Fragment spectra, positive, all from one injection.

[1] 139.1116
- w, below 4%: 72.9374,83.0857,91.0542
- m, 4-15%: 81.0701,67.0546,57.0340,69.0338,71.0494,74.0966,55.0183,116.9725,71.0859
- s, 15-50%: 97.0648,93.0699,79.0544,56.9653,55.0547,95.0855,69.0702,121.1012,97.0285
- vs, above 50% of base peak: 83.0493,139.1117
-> Composition C9H15O+; not identified further. Retention 4.7 min.
Peak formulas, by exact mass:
55.0183 C3H3O+ (C6H12 lost)
55.0547 C4H7+ (C5H8O lost)
57.0340 C3H5O+ (C6H10 lost)
67.0546 C5H7+ (C4H8O lost)
69.0338 C4H5O+ (C5H10 lost)
69.0702 C5H9+ (C4H6O lost)
71.0494 C4H7O+ (C5H8 lost)
71.0859 C5H11+ (C4H4O lost)
79.0544 C6H7+ (C3H8O lost)
81.0701 C6H9+ (C3H6O lost)
83.0493 C5H7O+ (C4H8 lost)
93.0699 C7H9+ (C2H6O lost)
95.0855 C7H11+ (C2H4O lost)
97.0648 C6H9O+ (C3H6 lost)
121.1012 C9H13+ (H2O lost)
139.1117 C9H15O+ precursor

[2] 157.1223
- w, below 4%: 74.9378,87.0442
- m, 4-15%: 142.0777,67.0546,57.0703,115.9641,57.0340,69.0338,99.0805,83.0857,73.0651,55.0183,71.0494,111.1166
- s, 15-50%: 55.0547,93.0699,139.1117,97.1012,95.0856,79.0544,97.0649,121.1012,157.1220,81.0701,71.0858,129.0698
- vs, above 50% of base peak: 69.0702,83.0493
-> Ion C9H17O2+, likely [M+H]+ of C9H16O2; structure open. Likely class: Lactones. Retention 4.7 min.
Possible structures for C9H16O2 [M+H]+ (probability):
Delta-nonalactone, CCCCC1CCCC(=O)O1, p=0.23
-Nonanolactone, CCCCCC1CCC(=O)O1, p=0.14
3-Methyl-4-octanolide, CCCCC1OC(=O)CC1C, p=0.05
4-Hydroxynonenal, CCCCCC(O)C=CC=O, p=0.03
none of these, p=0.55
Peak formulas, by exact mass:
55.0183 C3H3O+
55.0547 C4H7+
57.0340 C3H5O+
57.0703 C4H9+
67.0546 C5H7+ (C4H10O2 lost)
69.0338 C4H5O+ (C5H12O lost)
69.0702 C5H9+ (C4H8O2 lost)
71.0494 C4H7O+ (C5H10O lost)
71.0858 C5H11+ (C4H6O2 lost)
73.0651 C4H9O+ (C5H8O lost)
79.0544 C6H7+ (C3H10O2 lost)
81.0701 C6H9+ (C3H8O2 lost)
83.0493 C5H7O+ (C4H10O lost)
83.0857 C6H11+ (C3H6O2 lost)
93.0699 C7H9+ (C2H8O2 lost)
95.0856 C7H11+ (C2H6O2 lost)
97.0649 C6H9O+ (C3H8O lost)
97.1012 C7H13+ (C2H4O2 lost)
99.0805 C6H11O+ (C3H6O lost)
111.1166 C8H15+ (CH2O2 lost)
121.1012 C9H13+ (2 H2O lost)
139.1117 C9H15O+ (H2O lost)
157.1220 C9H17O2+ precursor

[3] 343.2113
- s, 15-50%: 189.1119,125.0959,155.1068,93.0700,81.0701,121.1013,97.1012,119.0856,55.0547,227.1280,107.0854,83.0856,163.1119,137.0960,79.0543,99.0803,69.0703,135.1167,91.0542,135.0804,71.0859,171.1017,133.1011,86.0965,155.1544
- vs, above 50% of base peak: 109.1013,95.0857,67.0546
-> Precursor ion composition C18H31O6+; no structure assigned. Retention 4.7 min.
Peak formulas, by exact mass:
55.0547 C4H7+
67.0546 C5H7+
69.0703 C5H9+
71.0859 C5H11+
79.0543 C6H7+
81.0701 C6H9+
83.0856 C6H11+
91.0542 C7H7+
93.0700 C7H9+
95.0857 C7H11+
97.1012 C7H13+
99.0803 C6H11O+
107.0854 C8H11+
109.1013 C8H13+
119.0856 C9H11+
121.1013 C9H13+
125.0959 C8H13O+
133.1011 C10H13+
135.0804 C9H11O+
135.1167 C10H15+
137.0960 C9H13O+
155.1068 C9H15O2+
163.1119 C11H15O+
171.1017 C9H15O3+
189.1119 C9H17O4+
227.1280 C12H19O4+

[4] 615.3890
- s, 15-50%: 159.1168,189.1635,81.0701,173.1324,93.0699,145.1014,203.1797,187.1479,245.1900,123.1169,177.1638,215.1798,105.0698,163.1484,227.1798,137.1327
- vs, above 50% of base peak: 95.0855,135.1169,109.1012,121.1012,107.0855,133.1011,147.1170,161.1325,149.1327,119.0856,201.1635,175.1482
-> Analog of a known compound (CC(=O)OCC1(C)C(OC(C)=O)CCC2(C)CC3CCC4C(=CC(=O)C5C(C)(C)C(OC(C)=O)CCC45C)CC3(C)CC21); mass difference +15.9949, +O. That gives C36H54O8 ([M+H]+). Suggests an extra oxygen (hydroxylated or oxidized form). Retention 4.8 min.
Peak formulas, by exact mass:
81.0701 C6H9+
93.0699 C7H9+
95.0855 C7H11+
105.0698 C8H9+
107.0855 C8H11+
109.1012 C8H13+
119.0856 C9H11+
121.1012 C9H13+
123.1169 C9H15+
133.1011 C10H13+
135.1169 C10H15+
137.1327 C10H17+
145.1014 C11H13+
147.1170 C11H15+
149.1327 C11H17+
159.1168 C12H15+
161.1325 C12H17+
163.1484 C12H19+
173.1324 C13H17+
175.1482 C13H19+
177.1638 C13H21+
187.1479 C14H19+
189.1635 C14H21+
201.1635 C15H21+
203.1797 C15H23+
215.1798 C16H23+
227.1798 C17H23+
245.1900 C17H25O+

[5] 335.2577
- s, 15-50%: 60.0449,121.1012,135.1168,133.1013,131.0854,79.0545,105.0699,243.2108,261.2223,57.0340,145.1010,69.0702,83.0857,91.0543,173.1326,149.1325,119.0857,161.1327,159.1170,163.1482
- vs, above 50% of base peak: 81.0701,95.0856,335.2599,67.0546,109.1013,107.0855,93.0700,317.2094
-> Composition C21H35O3+; not identified further. Retention 4.8 min.
Peak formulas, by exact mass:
57.0340 C3H5O+
67.0546 C5H7+
69.0702 C5H9+
79.0545 C6H7+
81.0701 C6H9+
83.0857 C6H11+
91.0543 C7H7+
93.0700 C7H9+
95.0856 C7H11+
105.0699 C8H9+
107.0855 C8H11+
109.1013 C8H13+
119.0857 C9H11+
121.1012 C9H13+
131.0854 C10H11+
133.1013 C10H13+
135.1168 C10H15+
145.1010 C11H13+
149.1325 C11H17+
159.1170 C12H15+
161.1327 C12H17+
163.1482 C12H19+
173.1326 C13H17+
243.2108 C18H27+ (C3H8O3 lost)
335.2599 C21H35O3+ precursor

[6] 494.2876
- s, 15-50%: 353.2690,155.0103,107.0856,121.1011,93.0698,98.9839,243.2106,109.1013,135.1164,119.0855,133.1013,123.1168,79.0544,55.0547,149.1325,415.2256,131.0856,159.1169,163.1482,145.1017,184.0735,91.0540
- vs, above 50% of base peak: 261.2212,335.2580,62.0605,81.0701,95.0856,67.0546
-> Composition C23H45NO8P+; not identified further. Retention 4.8 min.
Peak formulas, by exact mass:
55.0547 C4H7+
62.0605 C2H8NO+
67.0546 C5H7+
79.0544 C6H7+
81.0701 C6H9+
91.0540 C7H7+
93.0698 C7H9+
95.0856 C7H11+
98.9839 H4O4P+
107.0856 C8H11+
109.1013 C8H13+
119.0855 C9H11+
121.1011 C9H13+
123.1168 C9H15+
131.0856 C10H11+
133.1013 C10H13+
135.1164 C10H15+
145.1017 C11H13+
149.1325 C11H17+
155.0103 C3H8O5P+
159.1169 C12H15+
163.1482 C12H19+
184.0735 C5H15NO4P+
243.2106 C18H27+
261.2212 C18H29O+
335.2580 C21H35O3+
353.2690 C21H37O4+
415.2256 C21H36O6P+ (C2H9NO2 lost)

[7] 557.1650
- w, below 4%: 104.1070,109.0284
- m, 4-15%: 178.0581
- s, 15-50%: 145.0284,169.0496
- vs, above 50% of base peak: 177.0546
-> Composition C28H29O12+; not identified further. Likely class: Cinnamic acids and derivatives. Retention 4.8 min.
Peak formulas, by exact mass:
145.0284 C9H5O2+
169.0496 C8H9O4+
177.0546 C10H9O3+

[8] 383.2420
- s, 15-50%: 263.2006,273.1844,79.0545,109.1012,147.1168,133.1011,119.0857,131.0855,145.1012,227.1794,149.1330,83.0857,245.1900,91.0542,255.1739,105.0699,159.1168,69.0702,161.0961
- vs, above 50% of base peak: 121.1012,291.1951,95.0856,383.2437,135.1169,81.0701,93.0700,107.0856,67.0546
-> Precursor ion composition C21H35O6+; no structure assigned. Retention 4.8 min.
Peak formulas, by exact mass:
67.0546 C5H7+
69.0702 C5H9+
79.0545 C6H7+
81.0701 C6H9+
83.0857 C6H11+
91.0542 C7H7+
93.0700 C7H9+
95.0856 C7H11+
105.0699 C8H9+
107.0856 C8H11+
109.1012 C8H13+
119.0857 C9H11+
121.1012 C9H13+
131.0855 C10H11+
133.1011 C10H13+
135.1169 C10H15+
145.1012 C11H13+
147.1168 C11H15+
149.1330 C11H17+
159.1168 C12H15+
161.0961 C11H13O+
245.1900 C17H25O+
255.1739 C18H23O+
263.2006 C17H27O2+
273.1844 C18H25O2+
291.1951 C18H27O3+ (C3H8O3 lost)
383.2437 C21H35O6+ precursor

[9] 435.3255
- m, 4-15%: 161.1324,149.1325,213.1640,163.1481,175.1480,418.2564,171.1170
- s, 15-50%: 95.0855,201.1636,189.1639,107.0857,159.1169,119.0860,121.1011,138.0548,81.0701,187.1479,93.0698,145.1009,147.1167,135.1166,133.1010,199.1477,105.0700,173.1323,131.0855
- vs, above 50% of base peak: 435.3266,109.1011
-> Composition C30H43O2+; not identified further. Retention 4.8 min.
Peak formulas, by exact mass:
81.0701 C6H9+
93.0698 C7H9+
95.0855 C7H11+
105.0700 C8H9+
107.0857 C8H11+
109.1011 C8H13+
119.0860 C9H11+
121.1011 C9H13+
131.0855 C10H11+
133.1010 C10H13+
135.1166 C10H15+
145.1009 C11H13+
147.1167 C11H15+
149.1325 C11H17+
159.1169 C12H15+
161.1324 C12H17+
163.1481 C12H19+
171.1170 C13H15+
173.1323 C13H17+
175.1480 C13H19+
187.1479 C14H19+
189.1639 C14H21+
199.1477 C15H19+
201.1636 C15H21+
213.1640 C16H21+
435.3266 C30H43O2+ precursor

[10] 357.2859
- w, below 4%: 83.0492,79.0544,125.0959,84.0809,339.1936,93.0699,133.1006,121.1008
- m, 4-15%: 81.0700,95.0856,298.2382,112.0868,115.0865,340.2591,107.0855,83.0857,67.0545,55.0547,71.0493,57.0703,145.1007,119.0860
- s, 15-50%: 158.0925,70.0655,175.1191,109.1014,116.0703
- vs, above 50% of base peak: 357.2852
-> Formula C18H36N4O3, ion [M+H]+. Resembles Arg-C12:0 (C(=O)(O)C(CCCNC(=N)N)NC(=O)CCCCCCCCCCC) but not peak for peak; possibly an isomer. Chain isomers are possible. Compound class: Organic acids and derivatives > Carboxylic acids and derivatives. Retention 4.9 min.
Peak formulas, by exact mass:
57.0703 C4H9+
67.0545 C5H7+
70.0655 C4H8N+
71.0493 C4H7O+
81.0700 C6H9+
83.0857 C6H11+
93.0699 C7H9+
95.0856 C7H11+
107.0855 C8H11+
109.1014 C8H13+
112.0868 C5H10N3+
115.0865 C5H11N2O+
116.0703 C5H10NO2+
121.1008 C9H13+
133.1006 C10H13+
158.0925 C6H12N3O2+
175.1191 C6H15N4O2+
298.2382 C17H32NO3+ (CH5N3 lost)
340.2591 C18H34N3O3+ (NH3 lost)
357.2852 C18H37N4O3+ precursor

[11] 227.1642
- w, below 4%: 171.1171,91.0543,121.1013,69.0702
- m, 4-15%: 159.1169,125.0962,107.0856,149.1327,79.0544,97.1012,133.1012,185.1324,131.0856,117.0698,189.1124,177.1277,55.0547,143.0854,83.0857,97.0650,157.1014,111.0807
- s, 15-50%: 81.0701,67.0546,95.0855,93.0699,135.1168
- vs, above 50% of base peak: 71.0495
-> Composition C13H23O3+; not identified further. Retention 5.0 min.
Peak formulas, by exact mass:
55.0547 C4H7+
67.0546 C5H7+
71.0495 C4H7O+
79.0544 C6H7+
81.0701 C6H9+
83.0857 C6H11+
93.0699 C7H9+
95.0855 C7H11+
97.0650 C6H9O+
97.1012 C7H13+
107.0856 C8H11+
111.0807 C7H11O+
117.0698 C9H9+
125.0962 C8H13O+
131.0856 C10H11+ (C3H12O3 lost)
133.1012 C10H13+ (C3H10O3 lost)
135.1168 C10H15+ (C3H8O3 lost)
143.0854 C11H11+ (C2H12O3 lost)
149.1327 C11H17+ (C2H6O3 lost)
157.1014 C12H13+ (CH10O3 lost)
159.1169 C12H15+ (CH8O3 lost)
177.1277 C12H17O+ (CH6O2 lost)

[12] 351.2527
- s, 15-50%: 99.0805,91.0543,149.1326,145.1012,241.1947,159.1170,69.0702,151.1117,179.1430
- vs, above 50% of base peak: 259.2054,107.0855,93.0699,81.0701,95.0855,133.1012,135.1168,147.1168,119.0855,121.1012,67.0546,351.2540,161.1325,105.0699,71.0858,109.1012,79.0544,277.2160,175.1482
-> Composition C21H35O4+; not identified further. Retention 5.0 min.
Peak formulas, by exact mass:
67.0546 C5H7+
69.0702 C5H9+
71.0858 C5H11+
79.0544 C6H7+
81.0701 C6H9+
91.0543 C7H7+
93.0699 C7H9+
95.0855 C7H11+
99.0805 C6H11O+
105.0699 C8H9+
107.0855 C8H11+
109.1012 C8H13+
119.0855 C9H11+
121.1012 C9H13+
133.1012 C10H13+
135.1168 C10H15+
145.1012 C11H13+
147.1168 C11H15+
149.1326 C11H17+
151.1117 C10H15O+
159.1170 C12H15+
161.1325 C12H17+
175.1482 C13H19+
179.1430 C12H19O+
241.1947 C18H25+
259.2054 C18H27O+ (C3H8O3 lost)
277.2160 C18H29O2+ (C3H6O2 lost)
351.2540 C21H35O4+ precursor

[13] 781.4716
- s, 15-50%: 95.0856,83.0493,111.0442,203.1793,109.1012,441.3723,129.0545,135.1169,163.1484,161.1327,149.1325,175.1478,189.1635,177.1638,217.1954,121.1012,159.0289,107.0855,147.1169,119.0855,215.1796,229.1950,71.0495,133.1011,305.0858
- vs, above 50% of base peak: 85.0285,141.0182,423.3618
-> Ion C42H69O13+, likely [M+H]+ of C42H68O13; structure open. Retention 5.0 min.
Peak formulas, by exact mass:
71.0495 C4H7O+
83.0493 C5H7O+
85.0285 C4H5O2+
95.0856 C7H11+
107.0855 C8H11+
109.1012 C8H13+
111.0442 C6H7O2+
119.0855 C9H11+
121.1012 C9H13+
129.0545 C6H9O3+
133.1011 C10H13+
135.1169 C10H15+
141.0182 C6H5O4+
147.1169 C11H15+
149.1325 C11H17+
159.0289 C6H7O5+
161.1327 C12H17+
163.1484 C12H19+
175.1478 C13H19+
177.1638 C13H21+
189.1635 C14H21+
203.1793 C15H23+
215.1796 C16H23+
217.1954 C16H25+
229.1950 C17H25+
305.0858 C12H17O9+
423.3618 C30H47O+
441.3723 C30H49O2+

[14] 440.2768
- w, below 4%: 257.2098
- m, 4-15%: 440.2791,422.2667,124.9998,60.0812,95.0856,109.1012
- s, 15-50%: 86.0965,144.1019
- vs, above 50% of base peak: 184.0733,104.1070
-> Fragments are those of a lysophosphatidylcholine. Mass fits LPC 12:0, C20H42NO7P, as [M+H]+. Retention 5.1 min.
Peak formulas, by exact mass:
60.0812 C3H10N+
86.0965 C5H12N+
95.0856 C7H11+
104.1070 C5H14NO+
109.1012 C8H13+
124.9998 C2H6O4P+
144.1019 C7H14NO2+
184.0733 C5H15NO4P+
422.2667 C20H41NO6P+ (H2O lost)
440.2791 C20H43NO7P+ precursor

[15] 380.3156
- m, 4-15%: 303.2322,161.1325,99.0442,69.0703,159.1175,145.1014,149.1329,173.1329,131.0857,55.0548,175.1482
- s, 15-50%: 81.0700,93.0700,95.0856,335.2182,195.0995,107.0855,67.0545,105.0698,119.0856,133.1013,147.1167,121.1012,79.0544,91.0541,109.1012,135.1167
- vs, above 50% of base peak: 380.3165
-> Composition C23H42NO3+; not identified further. Retention 5.1 min.
Peak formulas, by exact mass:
55.0548 C4H7+
67.0545 C5H7+
69.0703 C5H9+
79.0544 C6H7+
81.0700 C6H9+
91.0541 C7H7+
93.0700 C7H9+
95.0856 C7H11+
99.0442 C5H7O2+
105.0698 C8H9+
107.0855 C8H11+
109.1012 C8H13+
119.0856 C9H11+
121.1012 C9H13+
131.0857 C10H11+
133.1013 C10H13+
135.1167 C10H15+
145.1014 C11H13+
147.1167 C11H15+
149.1329 C11H17+
159.1175 C12H15+
161.1325 C12H17+
173.1329 C13H17+
175.1482 C13H19+
303.2322 C20H31O2+ (C3H11NO lost)
380.3165 C23H42NO3+ precursor

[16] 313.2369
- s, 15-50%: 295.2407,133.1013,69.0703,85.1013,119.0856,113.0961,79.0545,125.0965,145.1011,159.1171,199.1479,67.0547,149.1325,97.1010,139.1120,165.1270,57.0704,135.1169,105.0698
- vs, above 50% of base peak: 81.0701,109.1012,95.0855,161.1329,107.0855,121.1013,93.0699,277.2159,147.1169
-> Composition C18H33O4+; not identified further. Retention 5.1 min.
Peak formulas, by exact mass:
57.0704 C4H9+
67.0547 C5H7+
69.0703 C5H9+
79.0545 C6H7+
81.0701 C6H9+
85.1013 C6H13+
93.0699 C7H9+
95.0855 C7H11+
97.1010 C7H13+
105.0698 C8H9+
107.0855 C8H11+
109.1012 C8H13+
113.0961 C7H13O+
119.0856 C9H11+
121.1013 C9H13+
125.0965 C8H13O+
133.1013 C10H13+
135.1169 C10H15+
139.1120 C9H15O+
145.1011 C11H13+
147.1169 C11H15+
149.1325 C11H17+
159.1171 C12H15+
161.1329 C12H17+
165.1270 C11H17O+
199.1479 C15H19+
277.2159 C18H29O2+ (2 H2O lost)

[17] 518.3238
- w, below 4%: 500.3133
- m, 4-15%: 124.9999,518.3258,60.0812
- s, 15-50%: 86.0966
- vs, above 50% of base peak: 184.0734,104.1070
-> Fragments are those of a lysophosphatidylcholine. Mass fits LPC 18:3, C26H48NO7P, as [M+H]+. Retention 5.1 min.
Peak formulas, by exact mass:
60.0812 C3H10N+
86.0966 C5H12N+
104.1070 C5H14NO+
124.9999 C2H6O4P+
184.0734 C5H15NO4P+
518.3258 C26H49NO7P+ precursor

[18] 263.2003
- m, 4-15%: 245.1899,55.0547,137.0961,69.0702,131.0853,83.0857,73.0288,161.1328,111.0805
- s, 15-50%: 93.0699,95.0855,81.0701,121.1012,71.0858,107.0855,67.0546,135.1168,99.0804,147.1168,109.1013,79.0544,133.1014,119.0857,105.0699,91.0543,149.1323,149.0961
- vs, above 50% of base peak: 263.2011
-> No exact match. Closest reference: FA 18:4 ([M+H]+ 277.2162), shifted by -14.0157 (-CH2). Formula C17H26O2, [M+H]+. Most simply one CH2 fewer (demethylated form or lower homolog), position undetermined. Treat the relationship as a lead only. Retention 5.2 min.
Peak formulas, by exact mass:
55.0547 C4H7+
67.0546 C5H7+
69.0702 C5H9+
71.0858 C5H11+
79.0544 C6H7+
81.0701 C6H9+
83.0857 C6H11+
91.0543 C7H7+
93.0699 C7H9+
95.0855 C7H11+
99.0804 C6H11O+
105.0699 C8H9+
107.0855 C8H11+
109.1013 C8H13+
111.0805 C7H11O+
119.0857 C9H11+
121.1012 C9H13+
131.0853 C10H11+
133.1014 C10H13+
135.1168 C10H15+
137.0961 C9H13O+
147.1168 C11H15+
149.1323 C11H17+
161.1328 C12H17+
245.1899 C17H25O+ (H2O lost)
263.2011 C17H27O2+ precursor

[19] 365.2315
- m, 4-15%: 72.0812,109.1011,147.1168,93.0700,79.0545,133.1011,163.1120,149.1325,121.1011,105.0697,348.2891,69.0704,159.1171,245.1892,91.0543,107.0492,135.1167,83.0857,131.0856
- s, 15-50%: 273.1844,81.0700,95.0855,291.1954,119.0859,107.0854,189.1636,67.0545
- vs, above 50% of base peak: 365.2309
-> Composition C21H33O5+; not identified further. Retention 5.2 min.
Peak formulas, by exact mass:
67.0545 C5H7+
69.0704 C5H9+
79.0545 C6H7+
81.0700 C6H9+
83.0857 C6H11+
91.0543 C7H7+
93.0700 C7H9+
95.0855 C7H11+
105.0697 C8H9+
107.0492 C7H7O+
107.0854 C8H11+
109.1011 C8H13+
119.0859 C9H11+
121.1011 C9H13+
131.0856 C10H11+
133.1011 C10H13+
135.1167 C10H15+
147.1168 C11H15+
149.1325 C11H17+
159.1171 C12H15+
163.1120 C11H15O+
189.1636 C14H21+
245.1892 C17H25O+
273.1844 C18H25O2+ (C3H8O3 lost)
291.1954 C18H27O3+ (C3H6O2 lost)
365.2309 C21H33O5+ precursor

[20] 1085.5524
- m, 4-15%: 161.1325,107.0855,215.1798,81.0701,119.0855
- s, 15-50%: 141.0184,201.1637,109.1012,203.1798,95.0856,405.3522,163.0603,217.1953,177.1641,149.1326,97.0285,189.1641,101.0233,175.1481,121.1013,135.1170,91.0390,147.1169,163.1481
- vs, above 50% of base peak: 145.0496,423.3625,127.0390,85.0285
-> Composition C54H85O22+; not identified further. Retention 5.2 min.
Peak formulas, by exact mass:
81.0701 C6H9+
85.0285 C4H5O2+
91.0390 C3H7O3+
95.0856 C7H11+
97.0285 C5H5O2+
101.0233 C4H5O3+
107.0855 C8H11+
109.1012 C8H13+
119.0855 C9H11+
121.1013 C9H13+
127.0390 C6H7O3+
135.1170 C10H15+
141.0184 C6H5O4+
145.0496 C6H9O4+
147.1169 C11H15+
149.1326 C11H17+
161.1325 C12H17+
163.0603 C6H11O5+
163.1481 C12H19+
175.1481 C13H19+
177.1641 C13H21+
189.1641 C14H21+
201.1637 C15H21+
203.1798 C15H23+
215.1798 C16H23+
217.1953 C16H25+
405.3522 C30H45+
423.3625 C30H47O+

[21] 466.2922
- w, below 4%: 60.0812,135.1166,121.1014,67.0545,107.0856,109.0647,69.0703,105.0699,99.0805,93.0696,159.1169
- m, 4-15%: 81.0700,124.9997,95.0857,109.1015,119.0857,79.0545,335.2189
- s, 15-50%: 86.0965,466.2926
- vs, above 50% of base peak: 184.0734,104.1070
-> Level 3: LPC 14:1 | C22H44NO7P | [M+H]+. Retention 5.3 min.
Peak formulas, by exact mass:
79.0545 C6H7+
81.0700 C6H9+
86.0965 C5H12N+
95.0857 C7H11+
104.1070 C5H14NO+
109.1015 C8H13+
119.0857 C9H11+
124.9997 C2H6O4P+
184.0734 C5H15NO4P+
466.2926 C22H45NO7P+ precursor

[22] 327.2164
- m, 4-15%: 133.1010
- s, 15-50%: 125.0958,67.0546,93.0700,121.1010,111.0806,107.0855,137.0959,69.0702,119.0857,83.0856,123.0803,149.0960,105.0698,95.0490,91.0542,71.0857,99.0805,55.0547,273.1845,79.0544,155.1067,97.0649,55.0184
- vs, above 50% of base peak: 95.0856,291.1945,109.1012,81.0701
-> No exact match. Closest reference: FA 18:2;O3 ([M+H-H2O]+ 311.2217), shifted by +15.9949 (+O). Ion formula C18H31O5+. The scaffold is a hypothesis. Retention 5.3 min.
Peak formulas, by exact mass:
55.0547 C4H7+
67.0546 C5H7+
69.0702 C5H9+
79.0544 C6H7+
81.0701 C6H9+
83.0856 C6H11+
91.0542 C7H7+
93.0700 C7H9+
95.0490 C6H7O+
95.0856 C7H11+
97.0649 C6H9O+
99.0805 C6H11O+
105.0698 C8H9+
107.0855 C8H11+
109.1012 C8H13+
111.0806 C7H11O+
119.0857 C9H11+
121.1010 C9H13+
123.0803 C8H11O+
125.0958 C8H13O+
133.1010 C10H13+
137.0959 C9H13O+
149.0960 C10H13O+
273.1845 C18H25O2+ (3 H2O lost)
291.1945 C18H27O3+ (2 H2O lost)

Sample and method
Source given for the study: C57BL/6N
Instrument: Q Exactive
Sample: method: C18 reverse phase, positive mode, Q Exactive; latitude and longitude as deposited: 42.06 N, 87.67 W; time: surgery; extract: methanol-water (1:1); material: control food
Dataset: ONR Primary - Stool
Tags: sleep, GNPS, ONR, Stool, Metabolomics
